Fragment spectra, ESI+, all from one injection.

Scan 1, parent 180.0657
77.0390	169 "C6H5+"
95.0486	103 "C6H7O+ (loss of C3H3NO2)"
97.9699	42
105.0341	999 "C7H5O+ (loss of C2H5NO2)"
106.0366	70
107.0407	30
113.9639	36
123.0825	38
134.9415	29
170.9636	29
176.9844	27
ID: The ion is C9H10NO3+. Likely class: Benzene and substituted derivatives. Confidence 1.00. Retention time: 1.7 min.

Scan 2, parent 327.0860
109.1033	32
115.0508	28
123.0452	76
137.0232	41 "C7H5O3+"
145.0648	28
149.1019	28
151.0368	24
179.0855	29
207.0814	74 "C15H11O+"
218.0741	25
219.0810	41 "C16H11O+"
221.0620	42
235.0754	105 "C16H11O2+ (loss of C2H4O4)"
237.0931	37
251.0777	31
253.0876	95
254.0889	55
263.0251	26
263.0711	999 "C17H11O3+ (loss of CH2O2 + H2O)"
264.0731	148
279.0602	52
281.0775	178
282.0832	65
291.0652	51 "C18H11O4+ (loss of 2 H2O)"
307.1281	27
325.1362	41
325.1622	42
325.2086	32
ID: The ion is C18H15O6+. This ion alone may not settle the call. Confidence 0.94. Retention time: 3.0 min.

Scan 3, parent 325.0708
133.1001	48
136.0761	151
143.0509	43
153.0538	45
159.1179	50
164.0714	253
165.0716	58
175.0366	56
181.0638	47
191.0837	108
199.0759	102
209.0982	87
211.0754	219 "C14H11O2+"
213.0517	45
217.0881	44
218.1515	58
219.0805	130 "C16H11O+"
227.0681	167
235.0745	57 "C16H11O2+ (loss of C2H2O4)"
237.0910	189 "C16H13O2+ (loss of C2O4)"
247.0775	152
255.0659	320 "C15H11O4+ (loss of C3H2O2)"
263.0710	182 "C17H11O3+ (loss of CH2O3)"
268.1886	44
283.0602	999 "C16H11O5+ (loss of C2H2O)"
284.0630	152
290.1765	74
308.2239	57
ID: The ion is C18H13O6+. This ion alone may not settle the call. Confidence 0.98. Retention time: 3.6 min.

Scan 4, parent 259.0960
81.0698	28
91.0546	29 "C7H7+"
95.0490	42 "C6H7O+"
103.0540	36 "C8H7+"
107.0485	23 "C7H7O+"
121.0647	127 "C8H9O+"
123.0438	999
124.0470	73
149.0593	331 "C9H9O2+"
150.0628	30
ID: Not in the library, but it fragments like Equol (Oc1ccc(C2COc3cc(O)ccc3C2)cc1) offset by +15.9949 = +O. Likely C15H14O4, observed as [M+H]+. Likely change: an extra oxygen (hydroxylated or oxidized form). The formula is firmer than the structure. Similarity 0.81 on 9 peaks. Retention time: 4.0 min.

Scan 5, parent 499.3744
100.0757	24 "C5H10NO+"
112.1119	39 "C7H14N+"
114.1276	29 "C7H16N+"
129.1383	54 "C7H17N2+"
137.0588	27 "C8H9O2+"
152.1073	49 "C9H14NO+"
154.0854	31 "C8H12NO2+"
156.1020	92 "C8H14NO2+"
171.1515	40
172.0977	112 "C8H14NO3+"
216.2061	64
225.1598	42 "C12H21N2O2+"
243.1710	185 "C12H23N2O3+"
245.1884	27
293.2114	338 "C18H29O3+"
294.2150	47
331.0838	53
331.1668	24
392.2810	89
410.2917	41 "C23H40NO5+ (loss of C4H11NO)"
428.3041	117
463.3550	103
464.3575	40
465.3685	90
481.3628	98 "C27H49N2O5+ (loss of H2O)"
482.3685	36
483.3786	30
499.3752	999 "C27H51N2O6+ precursor"
ID: Ion formula probably C27H51N2O6+. Confidence 0.76. Retention time: 4.5 min.

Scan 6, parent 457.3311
107.0859	423 "C8H11+"
109.1013	392 "C8H13+"
119.0854	480 "C9H11+"
121.1012	457 "C9H13+"
123.1167	245 "C9H15+"
133.0998	439
135.1176	470 "C10H15+"
137.0553	228
145.1016	661 "C11H13+"
147.1172	532 "C11H15+"
149.1329	817 "C11H17+"
159.1160	433 "C12H15+"
161.1335	538 "C12H17+"
163.1478	267 "C12H19+"
173.1320	574 "C13H17+"
175.1483	517 "C13H19+"
177.1636	406 "C13H21+"
187.1481	872 "C14H19+"
189.1641	999 "C14H21+"
191.1408	289
191.1790	258 "C14H23+"
199.1486	361 "C15H19+"
201.1637	562 "C15H21+"
205.1566	305
219.1726	291
283.2266	278
393.3166	320 "C28H41O+ (loss of CH2O2 + H2O)"
457.3305	429 "C29H45O4+ precursor"
ID: Level 3: related to the [M+H]+ ion of Maslinic acid, CC1(C)CCC2(C(=O)O)CCC3(C)C(=CCC4C5(C)CC(O)C(O)C(C)(C)C5CCC43C)C2C1, with -CH4 (-16.0313 Da). That gives C29H44O4 ([M+H]+). The formula is firmer than the structure. Retention time: 5.8 min.

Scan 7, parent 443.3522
95.0863	285 "C7H11+"
97.0642	237 "C6H9O+"
107.0850	311 "C8H11+"
109.1020	276 "C8H13+"
119.0853	504 "C9H11+"
121.1014	490 "C9H13+"
131.0840	236
133.1017	270 "C10H13+"
145.1003	253 "C11H13+"
147.1150	455
149.1335	299 "C11H17+"
159.1165	999 "C12H15+"
161.1324	490 "C12H17+"
171.1161	227
173.1313	516
175.1482	659 "C13H19+"
177.1633	455 "C13H21+"
187.1487	439 "C14H19+"
189.1625	353
193.1584	206 "C13H21O+"
199.1519	322
201.1638	318 "C15H21+"
203.1812	289
213.1644	310 "C16H21+"
217.1557	212
231.1715	310
367.2997	386
425.3417	791 "C29H45O2+ (loss of H2O)"
ID: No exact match. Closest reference: Soyaspongenol C, CC1(C)C=CC2(C)CCC3(C)C(=CCC4C5(C)CCC(O)C(C)(CO)C5CCC43C)C2C1 ([M+H]+ 441.3727), shifted by +1.9793 (+O -CH2). Likely C29H46O3, observed as [M+H]+. Treat the relationship as a lead only. Retention time: 6.5 min.

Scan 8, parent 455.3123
95.0844	136
98.9844	247
109.1021	202 "C8H13+"
119.0859	165 "C9H11+"
121.1024	200
133.1011	200 "C10H13+"
135.1166	185 "C10H15+"
145.0990	271
147.1169	227 "C11H15+"
149.0961	327 "C10H13O+"
149.1324	177 "C11H17+"
155.0098	774
159.1170	184 "C12H15+"
161.1330	199 "C12H17+"
173.1313	425
175.1469	390
177.1635	563 "C13H21+"
185.1288	135
187.1477	644 "C14H19+"
189.1629	382 "C14H21+"
199.1486	222 "C15H19+"
201.1644	516 "C15H21+"
203.1779	266
205.1601	161
233.1541	470 "C15H21O2+"
247.1686	637 "C16H23O2+"
423.3269	188
455.3141	999 "C27H44NaO4+ precursor"
ID: The ion is C27H44NaO4+. This ion alone may not settle the call. Confidence 0.94. Retention time: 6.5 min.

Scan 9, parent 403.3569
95.0852	269 "C7H11+"
105.0690	113 "C8H9+"
107.0850	152 "C8H11+"
109.1015	365 "C8H13+"
119.0852	123 "C9H11+"
121.1025	279
123.1162	153 "C9H15+"
133.1006	165 "C10H13+"
135.1170	349 "C10H15+"
147.1166	306 "C11H15+"
148.1206	106
149.1313	389
159.1160	195 "C12H15+"
161.1323	376 "C12H17+"
163.1494	314
175.1478	209 "C13H19+"
177.1628	111
189.1634	178 "C14H21+"
201.1630	206 "C15H21+"
203.1821	104
215.1790	353 "C16H23+"
229.1945	281 "C17H25+"
243.2103	229 "C18H27+"
249.2167	116
257.2269	100 "C19H29+"
343.2201	290
385.3477	999 "C27H45O+ (loss of H2O)"
386.3510	223
ID: The ion is C27H47O2+. Likely class: Steroids and steroid derivatives. Confidence 1.00. Retention time: 7.1 min.
Structure candidates, most likely first: 0.06 CC(CO)CCCC(C)C1CCC2C3CCC4CC(O)CCC4(C)C3CC(O)C12C as [M+H-H2O]+ (in silico) | 0.04 26-hydroxycholesterol, CC(CO)CCCC(C)C1CCC2C3CC=C4CC(O)CCC4(C)C3CCC12C as [M+H]+ | 0.04 CC(CO)CCCC(C)C1CCC2C3CC(O)C4CC(O)CCC4(C)C3CCC12C as [M+H-H2O]+ | 0.86 not listed

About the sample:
Species: Ceratotherium simum simum
Mass spectrometer: maXis
Study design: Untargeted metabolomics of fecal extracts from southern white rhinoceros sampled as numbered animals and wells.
Material: feces
Extract: methanol
Method: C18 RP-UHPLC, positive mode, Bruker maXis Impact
Title: SD Zoo - TheWilds - Maxis
